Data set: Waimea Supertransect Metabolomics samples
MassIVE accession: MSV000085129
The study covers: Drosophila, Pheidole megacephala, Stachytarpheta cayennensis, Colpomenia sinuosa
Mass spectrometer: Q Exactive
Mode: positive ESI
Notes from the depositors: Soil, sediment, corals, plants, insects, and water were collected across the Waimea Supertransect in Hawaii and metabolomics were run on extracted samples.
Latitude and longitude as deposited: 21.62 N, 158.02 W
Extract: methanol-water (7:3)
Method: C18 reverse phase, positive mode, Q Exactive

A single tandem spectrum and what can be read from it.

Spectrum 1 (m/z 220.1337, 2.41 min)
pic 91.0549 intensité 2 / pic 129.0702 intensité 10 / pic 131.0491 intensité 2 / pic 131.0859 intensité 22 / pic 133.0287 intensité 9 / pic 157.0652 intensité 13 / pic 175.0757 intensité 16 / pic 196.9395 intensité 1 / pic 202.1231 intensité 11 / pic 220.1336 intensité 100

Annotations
1 (220.1337): C13H18NO2+; most likely C13H17NO2 as [M+H]+. No structure assigned.
Fragment ions: m/z 91.0549 C7H7+ | m/z 129.0702 C10H9+ (loss of C3H9NO2) | m/z 131.0491 C9H7O+ (loss of C4H11NO) | m/z 131.0859 C10H11+ (loss of C3H7NO2) | m/z 133.0287 C8H5O2+ (loss of C5H13N) | m/z 157.0652 C11H9O+ (loss of C2H9NO) | m/z 175.0757 C11H11O2+ (loss of C2H7N) | m/z 202.1231 C13H16NO+ (loss of H2O) | m/z 220.1336 precursor
Ranked candidates for C13H17NO2 [M+H]+: 0.46 3-[3-(dimethylamino)propyl]-3H-2-benzofuran-1-one, CN(C)CCCC1OC(=O)c2ccccc21 | 0.54 other
